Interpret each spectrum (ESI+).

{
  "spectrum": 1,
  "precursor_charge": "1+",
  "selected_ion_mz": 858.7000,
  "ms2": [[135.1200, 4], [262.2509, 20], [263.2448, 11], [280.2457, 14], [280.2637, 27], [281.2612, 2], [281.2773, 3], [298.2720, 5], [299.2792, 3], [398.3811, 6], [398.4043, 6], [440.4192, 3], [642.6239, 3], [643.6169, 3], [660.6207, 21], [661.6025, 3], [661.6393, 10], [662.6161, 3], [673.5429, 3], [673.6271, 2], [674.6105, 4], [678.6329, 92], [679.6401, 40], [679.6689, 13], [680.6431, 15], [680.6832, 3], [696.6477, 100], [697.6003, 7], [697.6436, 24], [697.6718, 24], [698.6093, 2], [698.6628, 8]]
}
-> Likely formula C49H95NO10 ([M+H]+, ion C49H96NO10+). Class: Sphingolipids. Elutes at 331 s. Energy setting: 20.
Peaks:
697.6718 C44H89O5+
697.6003 C42H81O7+
696.6477 C43H86NO5+
679.6401 C47H83O2+
678.6329 C47H82O2+•
660.6207 C47H80O+•
398.3811 C28H48N+
280.2637 C18H34NO+

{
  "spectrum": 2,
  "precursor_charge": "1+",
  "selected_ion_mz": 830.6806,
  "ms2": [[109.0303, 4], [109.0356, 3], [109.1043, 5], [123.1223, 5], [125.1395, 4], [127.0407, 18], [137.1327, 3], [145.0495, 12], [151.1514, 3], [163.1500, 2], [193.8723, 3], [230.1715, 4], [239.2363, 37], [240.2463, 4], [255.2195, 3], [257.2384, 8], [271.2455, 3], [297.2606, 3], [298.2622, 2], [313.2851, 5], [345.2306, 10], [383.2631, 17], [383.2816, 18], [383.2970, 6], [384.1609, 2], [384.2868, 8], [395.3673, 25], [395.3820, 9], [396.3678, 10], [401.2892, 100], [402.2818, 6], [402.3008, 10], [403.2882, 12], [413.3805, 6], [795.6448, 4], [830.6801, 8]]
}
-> Likely formula C51H88O7 ([M+NH4]+, ion C51H92NO7+). Class: Steroids and steroid derivatives. Elutes at 353 s. Energy setting: 20.
Peaks:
830.6801 C51H92NO7+ precursor
413.3805 C29H49O+
403.2882 C28H37NO+•
402.3008 C25H40NO3+
402.2818 C28H36NO+
401.2892 C22H41O6+
395.3673 C29H47+
383.2970 C26H39O2+
383.2816 C22H39O5+
383.2631 C28H33N+•
239.2363 C16H31O+
145.0495 C6H9O4+
Candidates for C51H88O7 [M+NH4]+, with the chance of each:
CCCCCCCCCCCCCCCC(=O)OCC1OC(OC2CCC3(C)C(CC=C4C3CCC3(C)C4CCC3C(C)C=CC(CC)C(C)C)C2)C(O)C(O)C1O: 0.30
not listed: 0.70

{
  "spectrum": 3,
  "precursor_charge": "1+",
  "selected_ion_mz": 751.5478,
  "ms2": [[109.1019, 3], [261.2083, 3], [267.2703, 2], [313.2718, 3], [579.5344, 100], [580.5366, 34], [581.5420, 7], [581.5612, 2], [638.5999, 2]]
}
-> Tentative composition C40H80O10P+. Elutes at 260 s. Energy setting: 20.
Peaks:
579.5344 C37H71O4+

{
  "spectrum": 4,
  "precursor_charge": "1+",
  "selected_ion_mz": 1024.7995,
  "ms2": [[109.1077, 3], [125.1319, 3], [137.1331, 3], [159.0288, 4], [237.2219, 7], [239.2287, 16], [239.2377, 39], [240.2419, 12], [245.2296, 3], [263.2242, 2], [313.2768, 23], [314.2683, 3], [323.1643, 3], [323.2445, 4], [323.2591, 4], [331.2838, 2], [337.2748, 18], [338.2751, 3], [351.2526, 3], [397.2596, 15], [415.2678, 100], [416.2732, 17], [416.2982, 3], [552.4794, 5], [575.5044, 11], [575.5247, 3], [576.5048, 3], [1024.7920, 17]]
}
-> Ion formula C59H110NO12+; adduct and structure open. Elutes at 386 s. Energy setting: 20.
Peaks:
575.5044 C37H67O4+
415.2678 C22H39O7+
397.2596 C22H37O6+
337.2748 C21H37O3+
323.2445 C16H35O6+
313.2768 C22H35N+•
239.2377 C16H31O+
237.2219 C16H29O+

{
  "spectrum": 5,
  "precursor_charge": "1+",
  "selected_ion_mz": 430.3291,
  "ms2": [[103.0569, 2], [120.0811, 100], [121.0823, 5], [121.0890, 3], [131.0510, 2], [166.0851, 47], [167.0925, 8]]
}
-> FA 18:1 amide of phenylalanine, C27H43NO3, [M+H]+ (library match). The chain is known only by its carbons and double bonds. Elutes at 169 s. Energy setting: 20.
Peaks:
120.0811 C8H10N+

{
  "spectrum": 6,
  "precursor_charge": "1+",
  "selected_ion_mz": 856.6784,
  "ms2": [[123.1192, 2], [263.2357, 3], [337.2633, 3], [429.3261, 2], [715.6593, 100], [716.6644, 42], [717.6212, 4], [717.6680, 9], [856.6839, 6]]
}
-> PE 44:2, C49H94NO8P, [M+H]+; phosphatidylethanolamine by its class-specific fragments. Sum composition; the individual chains are not resolved. Elutes at 392 s. Energy setting: 20.
Peaks:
856.6839 C49H95NO8P+ precursor
715.6593 C47H87O4+

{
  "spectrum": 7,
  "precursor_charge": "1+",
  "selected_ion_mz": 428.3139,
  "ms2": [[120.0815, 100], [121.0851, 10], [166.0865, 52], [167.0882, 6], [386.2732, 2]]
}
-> C27H41NO3, seen as [M+H]+: FA 18:2 amide of phenylalanine. The chain is known only by its carbons and double bonds. Elutes at 152 s. Energy setting: 20.
Peaks:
166.0865 C9H12NO2+
120.0815 C8H10N+

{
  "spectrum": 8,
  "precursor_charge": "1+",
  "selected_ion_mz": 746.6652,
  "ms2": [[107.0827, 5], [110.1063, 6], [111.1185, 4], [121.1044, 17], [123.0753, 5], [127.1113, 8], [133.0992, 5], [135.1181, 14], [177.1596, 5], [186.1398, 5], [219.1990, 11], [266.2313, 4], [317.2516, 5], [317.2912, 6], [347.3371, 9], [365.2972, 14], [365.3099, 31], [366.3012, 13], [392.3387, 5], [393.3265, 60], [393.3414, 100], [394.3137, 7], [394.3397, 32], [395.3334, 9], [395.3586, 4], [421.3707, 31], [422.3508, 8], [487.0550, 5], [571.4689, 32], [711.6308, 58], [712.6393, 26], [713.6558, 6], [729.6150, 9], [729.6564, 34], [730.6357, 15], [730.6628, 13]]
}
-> Ion formula C47H88NO5+; adduct and structure open. Class: Glycerolipids. Elutes at 397 s. Energy setting: 20.
Peaks:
730.6357 C46H84NO5+ (CH4 lost)
712.6393 C47H84O4+•
711.6308 C47H83O4+ (H2O + NH3 lost)
421.3707 C27H49O3+
395.3334 C28H43O+
394.3137 C27H40NO+
393.3414 C28H43N+•
393.3265 C24H43NO3+•
392.3387 C21H46NO5+
366.3012 C22H40NO3+
365.3099 C26H39N+•
219.1990 C15H25N+•
135.1181 C10H15+
127.1113 C8H15O+

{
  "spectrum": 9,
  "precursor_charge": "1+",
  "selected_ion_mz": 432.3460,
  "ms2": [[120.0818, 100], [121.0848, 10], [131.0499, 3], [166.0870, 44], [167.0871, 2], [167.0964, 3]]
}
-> C27H45NO3, [M+H]+, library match (level 2). SMILES CCCCCCCCCCCCCCCCCC(=O)NC(Cc1ccccc1)C(=O)O Chain isomers are possible. Elutes at 188 s. Energy setting: 20.
Peaks:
166.0870 C9H12NO2+
131.0499 C9H7O+
120.0818 C8H10N+

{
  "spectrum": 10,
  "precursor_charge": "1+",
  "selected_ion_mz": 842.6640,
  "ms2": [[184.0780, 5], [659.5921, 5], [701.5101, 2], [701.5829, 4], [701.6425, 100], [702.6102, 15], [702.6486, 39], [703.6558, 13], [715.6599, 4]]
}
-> Ion formula C48H93NO8P+; adduct and structure open. Class: Glycerophospholipids. Elutes at 378 s. Energy setting: 20.
Peaks:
702.6102 C45H83O3P+•
701.6425 C46H85O4+

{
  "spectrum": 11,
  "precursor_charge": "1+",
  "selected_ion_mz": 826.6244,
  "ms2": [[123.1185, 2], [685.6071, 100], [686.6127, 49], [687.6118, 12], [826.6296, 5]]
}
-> Likely formula C47H88NO8P ([M+H]+, ion C47H89NO8P+). Class: Glycerophospholipids. Elutes at 347 s. Energy setting: 20.

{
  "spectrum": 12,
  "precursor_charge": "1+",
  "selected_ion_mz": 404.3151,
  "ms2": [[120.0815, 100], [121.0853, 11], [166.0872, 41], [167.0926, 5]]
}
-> Neutral formula C25H41NO3 ([M+H]+); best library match Phe-C16:0, SMILES C(CCCCCCCCCCCCC)CC(=O)NC(Cc1ccccc1)C(=O)O. Ambiguous: FA 16:0 amide of phenylalanine fits too. Elutes at 163 s. Energy setting: 20.
Peaks:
166.0872 C9H12NO2+
120.0815 C8H10N+

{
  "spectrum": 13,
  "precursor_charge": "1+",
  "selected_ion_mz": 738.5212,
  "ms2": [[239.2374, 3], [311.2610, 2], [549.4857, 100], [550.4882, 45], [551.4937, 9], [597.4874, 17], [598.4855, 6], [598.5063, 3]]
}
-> phosphatidylglycerol (or its isomer BMP); PG 32:1; C38H73O10P; [M+NH4]+. Elutes at 234 s. Energy setting: 20.
Peaks:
598.4855 C31H69NO7P+
597.4874 C32H70O7P+
549.4857 C35H65O4+

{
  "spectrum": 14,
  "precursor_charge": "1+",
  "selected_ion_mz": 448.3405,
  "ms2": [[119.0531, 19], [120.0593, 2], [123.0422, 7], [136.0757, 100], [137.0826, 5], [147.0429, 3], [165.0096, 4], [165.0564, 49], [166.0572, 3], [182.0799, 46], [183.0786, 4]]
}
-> C27H45NO4, [M+H]+, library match (level 2). SMILES CCCCCCCCCCCCCCCCCC(=O)NC(Cc1ccc(O)cc1)C(=O)O Branching and double-bond position are not determined by this spectrum. Elutes at 159 s. Energy setting: 20.
Peaks:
136.0757 C8H10NO+

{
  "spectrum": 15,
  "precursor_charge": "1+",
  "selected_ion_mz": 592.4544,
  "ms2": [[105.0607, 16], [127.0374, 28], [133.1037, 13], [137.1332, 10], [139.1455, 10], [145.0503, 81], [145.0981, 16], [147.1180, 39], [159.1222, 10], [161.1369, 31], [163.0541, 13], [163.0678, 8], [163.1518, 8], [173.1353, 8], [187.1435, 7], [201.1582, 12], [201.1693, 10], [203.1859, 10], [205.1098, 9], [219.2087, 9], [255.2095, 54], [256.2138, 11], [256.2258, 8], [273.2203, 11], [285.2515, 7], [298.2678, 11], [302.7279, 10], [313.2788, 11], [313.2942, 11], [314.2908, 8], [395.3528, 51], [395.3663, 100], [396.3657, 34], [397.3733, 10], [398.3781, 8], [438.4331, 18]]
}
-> Ion formula C35H62NO6+; adduct and structure open. Class: Steroids and steroid derivatives. Elutes at 196 s. Energy setting: 20.
Peaks:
438.4331 C28H56NO2+
398.3781 C28H48N+
396.3657 C28H46N+
395.3663 C29H47+
395.3528 C25H47O3+
313.2788 C22H35N+•
298.2678 C22H34+•
273.2203 C19H29O+
163.0541 C13H7+
147.1180 C11H15+
145.0503 C6H9O4+
137.1332 C10H17+

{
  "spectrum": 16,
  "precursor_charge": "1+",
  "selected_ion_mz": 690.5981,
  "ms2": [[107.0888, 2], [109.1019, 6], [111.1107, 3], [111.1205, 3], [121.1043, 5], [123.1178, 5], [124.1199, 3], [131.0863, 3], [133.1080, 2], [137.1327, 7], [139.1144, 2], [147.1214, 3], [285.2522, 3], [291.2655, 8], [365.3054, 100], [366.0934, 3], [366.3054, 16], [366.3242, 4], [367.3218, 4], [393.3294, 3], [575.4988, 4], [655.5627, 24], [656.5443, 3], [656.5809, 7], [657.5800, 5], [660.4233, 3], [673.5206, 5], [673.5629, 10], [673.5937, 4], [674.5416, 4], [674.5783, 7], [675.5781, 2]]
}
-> Head-group and chain ions give diacylglycerol: DG 20:2_20:2, C43H76O5, [M+NH4]+. Elutes at 342 s. Energy setting: 20.
Peaks:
365.3054 C23H41O3+
137.1327 C10H17+
123.1178 C9H15+
109.1019 C8H13+

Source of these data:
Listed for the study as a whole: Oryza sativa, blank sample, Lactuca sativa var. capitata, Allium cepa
MS platform: Waters Xevo G2 Q-Tof
Sample: tissue: leaf, stem; growth med: soil (promix and vermiculite); organism: Lagenaria siceraria
Dataset: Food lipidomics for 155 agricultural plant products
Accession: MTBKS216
